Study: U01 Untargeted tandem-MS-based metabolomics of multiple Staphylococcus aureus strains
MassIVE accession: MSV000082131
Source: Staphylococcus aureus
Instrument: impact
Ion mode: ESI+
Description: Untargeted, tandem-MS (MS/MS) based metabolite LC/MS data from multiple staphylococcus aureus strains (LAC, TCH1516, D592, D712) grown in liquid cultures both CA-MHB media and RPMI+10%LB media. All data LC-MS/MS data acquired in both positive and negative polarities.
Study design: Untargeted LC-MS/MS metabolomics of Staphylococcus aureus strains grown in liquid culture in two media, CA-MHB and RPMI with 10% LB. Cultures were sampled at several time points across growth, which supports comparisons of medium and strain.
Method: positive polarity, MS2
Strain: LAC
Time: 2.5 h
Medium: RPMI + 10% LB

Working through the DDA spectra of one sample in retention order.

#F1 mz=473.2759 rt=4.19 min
Vs (> 50 %): 229.1546 [C11H21N2O3+] | S (15–50 %): 217.1334 [C13H17N2O+] | M (4–15 %): 120.0791 [C8H10N+] 183.1479 [C10H19N2O+] 218.1367 230.1582 245.1298 [C19H17+] 279.1705 376.2234 473.2787
What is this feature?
Ion C25H37N4O5+, likely [M+H]+ of C25H36N4O5; structure open. Class: Polypeptides. Confidence 0.99.
Candidates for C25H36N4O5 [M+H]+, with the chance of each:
CCC(C)C(NC(=O)C1CCCN1C(=O)C(Cc1ccccc1)NC(=O)C1CCCN1)C(=O)O (in silico): 0.19
CC(C)CC(NC(=O)C1CCCN1C(=O)C(Cc1ccccc1)NC(=O)C1CCCN1)C(=O)O (in silico): 0.03
other: 0.78

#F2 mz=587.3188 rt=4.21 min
Vs (> 50 %): 286.1765 | S (15–50 %): 120.0808 [C8H10N+] 127.0838 155.0811 [C7H11N2O2+] 183.1467 211.1441 [C11H19N2O2+] 217.1327 [C13H17N2O+] 227.0990 229.1524 [C11H21N2O3+] 344.1813 | M (4–15 %): 201.1220 [C9H17N2O3+] 230.1138 233.1339 [C7H17N6O3+] 245.1212 [C9H17N4O4+] 247.1296 263.1405 [C19H19O+] 284.1390 360.1895 [C19H26N3O4+]
Identity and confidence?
Ion C29H43N6O7+, likely [M+H]+ of C29H42N6O7; structure open. Class: Polypeptides. Confidence 0.92.
Candidates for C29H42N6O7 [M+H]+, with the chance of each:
CC(C)CC(NC(=O)C1CCCN1C(=O)C(Cc1ccccc1)NC(=O)C1CCCN1C(=O)CN)C(=O)NCC(=O)O (in silico): 0.09
CCC(C)C(NC(=O)C1CCCN1C(=O)C(Cc1ccccc1)NC(=O)C1CCCN1C(=O)CN)C(=O)NCC(=O)O (in silico): 0.03
other: 0.88

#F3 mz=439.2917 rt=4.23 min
Vs (> 50 %): 183.1494 [C10H19N2O+] 211.1426 [C11H19N2O2+] 229.1541 [C11H21N2O3+] | S (15–50 %): 326.2057 [C16H28N3O4+] | M (4–15 %): 98.0606 [C5H8NO+] 98.0974 116.0681 126.0545 [C6H8NO2+] 167.1553 184.1475 212.1439 213.1230 [C10H17N2O3+] 230.1546 305.1617 324.2230 327.2032 394.1934 439.2909 [precursor]
Best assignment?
Ion C22H39N4O5+, likely [M+H]+ of C22H38N4O5; structure open. Class: Polypeptides. Confidence 0.94.
Candidates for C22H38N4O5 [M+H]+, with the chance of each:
CC(C)CC(N)C(=O)N1CCCC1C(=O)N1CCCC1C(=O)NC(CC(C)C)C(=O)O: 0.09
CCC(C)C(N)C(=O)N1CCCC1C(=O)N1CCCC1C(=O)NC(CC(C)C)C(=O)O (in silico): 0.07
CCC(C)C(NC(=O)C1CCCN1C(=O)C1CCCN1C(=O)C(N)CC(C)C)C(=O)O (in silico): 0.04
CCC(C)C(N)C(=O)N1CCCC1C(=O)N1CCCC1C(=O)NC(C(=O)O)C(C)CC (in silico): 0.04
other: 0.76

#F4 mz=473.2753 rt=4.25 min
Vs (> 50 %): 229.1535 [C11H21N2O3+] | S (15–50 %): 217.1328 [C13H17N2O+] | M (4–15 %): 120.0791 [C8H10N+] 183.1487 [C10H19N2O+] 218.1394 230.1540 245.1244 279.1679 [C15H23N2O3+] 376.2197 [C20H30N3O4+] 473.2759 [precursor] | W (≤ 4 %): 215.1345 263.1361
Identity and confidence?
Ion C25H37N4O5+, likely [M+H]+ of C25H36N4O5; structure open. Class: Polypeptides. Confidence 0.98.
Candidates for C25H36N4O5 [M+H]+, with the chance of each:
CCC(C)C(NC(=O)C1CCCN1C(=O)C(Cc1ccccc1)NC(=O)C1CCCN1)C(=O)O (in silico): 0.19
CC(C)CC(NC(=O)C1CCCN1C(=O)C(Cc1ccccc1)NC(=O)C1CCCN1)C(=O)O (in silico): 0.03
other: 0.78

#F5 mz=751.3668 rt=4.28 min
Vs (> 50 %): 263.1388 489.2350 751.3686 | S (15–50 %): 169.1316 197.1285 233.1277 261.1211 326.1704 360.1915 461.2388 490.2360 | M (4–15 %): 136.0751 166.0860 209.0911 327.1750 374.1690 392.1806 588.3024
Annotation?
Not annotated.

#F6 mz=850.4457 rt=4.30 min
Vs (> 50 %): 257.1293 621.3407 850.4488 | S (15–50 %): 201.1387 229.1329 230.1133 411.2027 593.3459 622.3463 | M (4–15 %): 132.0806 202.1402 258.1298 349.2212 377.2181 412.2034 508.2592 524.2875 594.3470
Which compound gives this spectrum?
Not annotated.

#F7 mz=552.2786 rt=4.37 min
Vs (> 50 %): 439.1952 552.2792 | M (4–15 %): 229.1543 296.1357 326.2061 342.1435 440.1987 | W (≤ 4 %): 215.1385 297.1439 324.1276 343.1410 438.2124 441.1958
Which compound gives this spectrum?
Ion C27H39N5NaO6+, likely [M+Na]+ of C27H39N5O6; structure open. Class: Polypeptides. Confidence 0.99.
Candidates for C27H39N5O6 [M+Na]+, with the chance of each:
CCC(C)C(NC(=O)C1CCCN1C(=O)C(Cc1ccccc1)NC(=O)C1CCCN1C(=O)CN)C(=O)O: 0.48
CC(C)CC(NC(=O)C1CCCN1C(=O)C(Cc1ccccc1)NC(=O)C1CCCN1C(=O)CN)C(=O)O: 0.11
other: 0.41

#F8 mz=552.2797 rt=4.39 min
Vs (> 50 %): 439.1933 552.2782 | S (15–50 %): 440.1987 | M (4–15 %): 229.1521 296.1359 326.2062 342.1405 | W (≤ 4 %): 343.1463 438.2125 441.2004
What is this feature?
Ion C27H39N5NaO6+, likely [M+Na]+ of C27H39N5O6; structure open. Class: Polypeptides. Confidence 0.99.
Candidates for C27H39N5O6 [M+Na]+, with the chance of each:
CCC(C)C(NC(=O)C1CCCN1C(=O)C(Cc1ccccc1)NC(=O)C1CCCN1C(=O)CN)C(=O)O: 0.48
CC(C)CC(NC(=O)C1CCCN1C(=O)C(Cc1ccccc1)NC(=O)C1CCCN1C(=O)CN)C(=O)O: 0.11
other: 0.41

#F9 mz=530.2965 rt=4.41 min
Vs (> 50 %): 229.1536 [C11H21N2O3+] | S (15–50 %): 127.0855 [C6H11N2O+] 155.0805 [C7H11N2O2+] | M (4–15 %): 120.0799 [C8H10N+] 183.1487 [C10H19N2O+] 230.1572 284.1380 [C16H18N3O2+] 302.1495 [C16H20N3O3+] | W (≤ 4 %): 156.0835 217.1326 376.2202
What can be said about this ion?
Ion C27H40N5O6+, likely [M+H]+ of C27H39N5O6; structure open. Class: Polypeptides. Confidence 0.99.
Candidates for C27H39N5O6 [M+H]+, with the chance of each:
CCC(C)C(NC(=O)C1CCCN1C(=O)C(Cc1ccccc1)NC(=O)C1CCCN1C(=O)CN)C(=O)O: 0.49
CC(C)CC(NC(=O)C1CCCN1C(=O)C(Cc1ccccc1)NC(=O)C1CCCN1C(=O)CN)C(=O)O: 0.21
other: 0.30

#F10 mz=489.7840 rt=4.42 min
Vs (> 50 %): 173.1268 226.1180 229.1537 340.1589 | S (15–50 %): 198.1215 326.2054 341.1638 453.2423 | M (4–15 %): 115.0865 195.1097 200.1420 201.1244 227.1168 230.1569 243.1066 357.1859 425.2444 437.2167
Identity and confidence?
Unassigned.

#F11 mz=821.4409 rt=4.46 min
Vs (> 50 %): 169.1327 [C9H17N2O+] 215.1381 [C10H19N2O3+] 409.2055 437.2021 | S (15–50 %): 272.1593 338.1302 385.2402 438.2043 550.2817 581.3707 607.3066 | M (4–15 %): 155.0814 [C7H11N2O2+] 197.1274 [C10H17N2O2+] 216.1408 367.2351 386.2452 410.2078 582.3682
Which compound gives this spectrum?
Ion C38H61N8O12+, likely [M+H]+ of C38H60N8O12; structure open. Class: Polypeptides. Confidence 0.93.
Candidates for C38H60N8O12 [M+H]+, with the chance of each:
CC(C)CC(NC(=O)C(NC(=O)C1CCCN1C(=O)C(CCC(=O)O)NC(=O)C1CCC(=O)N1)C(C)C)C(=O)NCC(=O)N1CCCC1C(=O)NC(C(=O)O)C(C)C (in silico): 0.20
other: 0.80

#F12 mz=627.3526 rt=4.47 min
Vs (> 50 %): 229.1538 [C11H21N2O3+] 383.2262 [C18H31N4O5+] 627.3480 [precursor] | S (15–50 %): 155.0806 [C7H11N2O2+] 217.1343 245.1292 [C19H17+] 286.1722 384.2274 530.2952 [C27H40N5O6+] 624.0320 | M (4–15 %): 183.1455 230.1550 252.1293 [C7H18N5O5+] 270.1425 [C12H20N3O4+] 287.1725 [C17H23N2O2+] 337.2227 365.2172 625.0346
Annotation?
Ion C32H47N6O7+, likely [M+H]+ of C32H46N6O7; structure open. Class: Polypeptides. Confidence 0.97.
Candidates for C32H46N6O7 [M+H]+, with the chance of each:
Isoleucine, L-prolyl-phenylalanyl-prolylglycyl-prolyl-, CCC(C)C(NC(=O)C1CCCN1C(=O)CNC(=O)C1CCCN1C(=O)C(Cc1ccccc1)NC(=O)C1CCCN1)C(=O)O: 0.43
CC(C)CC(NC(=O)C1CCCN1C(=O)CNC(=O)C1CCCN1C(=O)C(Cc1ccccc1)NC(=O)C1CCCN1)C(=O)O (in silico): 0.03
other: 0.54

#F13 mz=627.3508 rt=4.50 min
Vs (> 50 %): 229.1544 [C11H21N2O3+] 383.2268 [C18H31N4O5+] | S (15–50 %): 155.0784 217.1312 [C13H17N2O+] 245.1285 [C14H17N2O2+] 286.1794 [C18H24NO2+] 384.2299 530.2983 624.0329 627.3467 [precursor] | M (4–15 %): 183.1506 213.1196 [C5H17N4O5+] 230.1611 244.1417 [C14H18N3O+] 252.1337 [C12H18N3O3+] 337.2238 385.2378 399.2010 [C21H27N4O4+]
Annotation?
Ion C32H47N6O7+, likely [M+H]+ of C32H46N6O7; structure open. Class: Polypeptides. Confidence 0.97.
Candidates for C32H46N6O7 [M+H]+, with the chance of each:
Isoleucine, L-prolyl-phenylalanyl-prolylglycyl-prolyl-, CCC(C)C(NC(=O)C1CCCN1C(=O)CNC(=O)C1CCCN1C(=O)C(Cc1ccccc1)NC(=O)C1CCCN1)C(=O)O: 0.43
CC(C)CC(NC(=O)C1CCCN1C(=O)CNC(=O)C1CCCN1C(=O)C(Cc1ccccc1)NC(=O)C1CCCN1)C(=O)O (in silico): 0.03
other: 0.54

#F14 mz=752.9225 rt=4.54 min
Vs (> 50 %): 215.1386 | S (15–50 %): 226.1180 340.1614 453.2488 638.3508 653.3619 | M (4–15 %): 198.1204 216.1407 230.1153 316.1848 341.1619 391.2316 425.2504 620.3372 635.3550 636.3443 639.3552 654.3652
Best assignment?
Unknown.

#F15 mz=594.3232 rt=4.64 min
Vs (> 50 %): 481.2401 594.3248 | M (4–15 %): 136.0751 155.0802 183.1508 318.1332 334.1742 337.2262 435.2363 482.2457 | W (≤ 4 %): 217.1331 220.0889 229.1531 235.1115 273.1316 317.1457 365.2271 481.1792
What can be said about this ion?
No annotation.

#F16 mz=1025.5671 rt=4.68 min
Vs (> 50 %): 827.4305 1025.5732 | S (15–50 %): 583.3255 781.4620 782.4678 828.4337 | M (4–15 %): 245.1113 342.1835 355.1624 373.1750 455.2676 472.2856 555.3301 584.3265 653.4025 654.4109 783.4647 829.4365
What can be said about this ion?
No confident match or formula.

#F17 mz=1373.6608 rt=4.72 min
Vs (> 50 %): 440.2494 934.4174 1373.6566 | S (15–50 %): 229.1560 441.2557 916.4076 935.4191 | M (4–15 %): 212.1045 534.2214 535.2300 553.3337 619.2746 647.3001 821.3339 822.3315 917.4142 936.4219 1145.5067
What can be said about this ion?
No confident match or formula.

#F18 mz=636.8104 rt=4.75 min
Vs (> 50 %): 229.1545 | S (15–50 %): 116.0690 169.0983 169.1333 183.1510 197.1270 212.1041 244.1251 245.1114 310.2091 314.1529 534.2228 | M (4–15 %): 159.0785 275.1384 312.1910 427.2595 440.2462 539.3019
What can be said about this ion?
No confident match or formula.

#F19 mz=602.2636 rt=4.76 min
Vs (> 50 %): 217.1330 [C13H17N2O+] | S (15–50 %): 245.1284 340.1331 360.1903 | M (4–15 %): 116.0691 [C5H10NO2+] 167.0800 [C8H11N2O2+] 215.0831 218.1364 243.0791 246.1293 257.0928 263.1380 [C14H19N2O3+] 341.1348 459.2039 | W (≤ 4 %): 312.1374 342.1374
Best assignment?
Ion C29H40N5O7S+, likely [M+H]+ of C29H39N5O7S; structure open. Confidence 0.98.
Candidates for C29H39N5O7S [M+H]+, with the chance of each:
CSCCC(NC(=O)C1CCC(=O)N1)C(=O)N1CCCC1C(=O)NC(Cc1ccccc1)C(=O)N1CCCC1C(=O)O (in silico): 0.22
other: 0.78

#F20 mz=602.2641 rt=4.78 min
Vs (> 50 %): 217.1321 [C13H17N2O+] | S (15–50 %): 245.1274 [C14H17N2O2+] 340.1310 [C15H22N3O4S+] | M (4–15 %): 116.0686 167.0806 [C8H11N2O2+] 215.0853 218.1354 243.0759 246.1291 257.0944 263.1376 [C14H19N2O3+] 341.1334 360.1884 459.2020 | W (≤ 4 %): 120.0793 361.1980 487.2023
What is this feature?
Ion C29H40N5O7S+, likely [M+H]+ of C29H39N5O7S; structure open. Confidence 0.99.
Candidates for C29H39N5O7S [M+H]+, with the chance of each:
CSCCC(NC(=O)C1CCC(=O)N1)C(=O)N1CCCC1C(=O)NC(Cc1ccccc1)C(=O)N1CCCC1C(=O)O (in silico): 0.22
other: 0.78

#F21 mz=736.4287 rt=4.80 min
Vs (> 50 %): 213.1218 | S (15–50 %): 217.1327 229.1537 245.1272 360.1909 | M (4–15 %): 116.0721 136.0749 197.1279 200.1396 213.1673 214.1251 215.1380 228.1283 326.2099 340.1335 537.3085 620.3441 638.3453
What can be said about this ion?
No confident match or formula.

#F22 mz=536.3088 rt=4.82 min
Vs (> 50 %): 229.1542 [C11H21N2O3+] 326.2050 [C16H28N3O4+] | S (15–50 %): 327.2098 | M (4–15 %): 86.0984 183.1090 [C4H15N4O4+] 230.1573 | W (≤ 4 %): 98.0599 126.0543
Annotation?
Ion C26H42N5O7+, likely [M+H]+ of C26H41N5O7; structure open. Class: Polypeptides. Confidence 0.98.
Candidates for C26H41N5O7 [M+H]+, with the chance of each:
CCC(C)C(NC(=O)C1CCCN1C(=O)C1CCCN1C(=O)C(NC(=O)C1CCC(=O)N1)C(C)C)C(=O)O (in silico): 0.10
CC(C)CC(NC(=O)C1CCCN1C(=O)C1CCCN1C(=O)C(NC(=O)C1CCC(=O)N1)C(C)C)C(=O)O (in silico): 0.06
other: 0.84

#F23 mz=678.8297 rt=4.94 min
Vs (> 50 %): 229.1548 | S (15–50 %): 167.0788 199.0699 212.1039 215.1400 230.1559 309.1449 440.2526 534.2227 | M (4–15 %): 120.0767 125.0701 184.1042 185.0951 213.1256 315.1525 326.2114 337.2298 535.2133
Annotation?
Unassigned.

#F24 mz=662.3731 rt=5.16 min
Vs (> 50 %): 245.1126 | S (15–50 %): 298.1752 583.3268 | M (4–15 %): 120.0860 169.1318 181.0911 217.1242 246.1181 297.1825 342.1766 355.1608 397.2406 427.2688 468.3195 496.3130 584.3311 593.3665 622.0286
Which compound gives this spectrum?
Unknown.

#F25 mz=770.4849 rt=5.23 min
Vs (> 50 %): 473.2755 | S (15–50 %): 474.2799 | M (4–15 %): 199.1445 [C10H19N2O2+] 245.1283 [C14H17N2O2+] 279.1694 [C15H23N2O3+] 360.1933 376.2206 475.2877 572.3453 770.4839 [precursor] | W (≤ 4 %): 169.1318 171.1466 217.1312 342.1843
Best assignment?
Ion C40H64N7O8+, likely [M+H]+ of C40H63N7O8; structure open. Class: Polypeptides. Confidence 0.96.
Candidates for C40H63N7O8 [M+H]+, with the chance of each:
CC(C)CC(NC(=O)C(Cc1ccccc1)NC(=O)C1CCCN1C(=O)C1CCCN1C(=O)C(NC(=O)C(NC(=O)C(N)C(C)C)C(C)C)C(C)C)C(=O)O (in silico): 0.15
other: 0.85

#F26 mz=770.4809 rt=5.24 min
Vs (> 50 %): 473.2765 | S (15–50 %): 474.2789 | M (4–15 %): 199.1438 [C10H19N2O2+] 245.1276 [C14H17N2O2+] 279.1708 360.1917 376.2217 475.2837 572.3486 770.4821 [precursor] | W (≤ 4 %): 171.1488 195.1120 342.1839
Which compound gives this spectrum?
Ion C40H64N7O8+, likely [M+H]+ of C40H63N7O8; structure open. Class: Polypeptides. Confidence 0.96.
Candidates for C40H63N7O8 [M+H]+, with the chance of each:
CC(C)CC(NC(=O)C(Cc1ccccc1)NC(=O)C1CCCN1C(=O)C1CCCN1C(=O)C(NC(=O)C(NC(=O)C(N)C(C)C)C(C)C)C(C)C)C(=O)O (in silico): 0.15
other: 0.85

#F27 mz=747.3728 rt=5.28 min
Vs (> 50 %): 233.1276 [C13H17N2O2+] 261.1232 [C14H17N2O3+] | S (15–50 %): 234.1308 376.1859 469.2486 | M (4–15 %): 262.1281 279.1346 372.1898 [C20H26N3O4+] 377.1862 604.3165 605.3125 | W (≤ 4 %): 346.2108 373.1896 470.2497 632.3103
Identity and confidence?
Ion C39H51N6O9+, likely [M+H]+ of C39H50N6O9; structure open. Class: Polypeptides. Confidence 0.96.

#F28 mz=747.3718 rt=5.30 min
Vs (> 50 %): 233.1276 [C13H17N2O2+] | S (15–50 %): 261.1227 [C14H17N2O3+] 376.1862 469.2474 | M (4–15 %): 116.0704 [C5H10NO2+] 234.1314 262.1232 279.1364 [C19H19O2+] 372.1934 377.1912 441.2465 604.3174 | W (≤ 4 %): 344.1974 470.2491
Annotation?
Ion C39H51N6O9+, likely [M+H]+ of C39H50N6O9; structure open. Class: Polypeptides. Confidence 0.96.

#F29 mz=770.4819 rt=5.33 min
Vs (> 50 %): 473.2750 | S (15–50 %): 474.2775 | M (4–15 %): 199.1422 [C10H19N2O2+] 209.1333 229.1505 245.1288 395.2672 427.2603 572.3433 [C30H46N5O6+] | W (≤ 4 %): 169.1286 195.1086 217.1443 230.1544 279.1850 376.2243 672.2532 672.3060 770.4826 [precursor]
Which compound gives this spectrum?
Ion C40H64N7O8+, likely [M+H]+ of C40H63N7O8; structure open. Class: Polypeptides. Confidence 0.91.
Candidates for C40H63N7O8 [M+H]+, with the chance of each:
CC(C)CC(NC(=O)C(Cc1ccccc1)NC(=O)C1CCCN1C(=O)C1CCCN1C(=O)C(NC(=O)C(NC(=O)C(N)C(C)C)C(C)C)C(C)C)C(=O)O (in silico): 0.15
other: 0.85
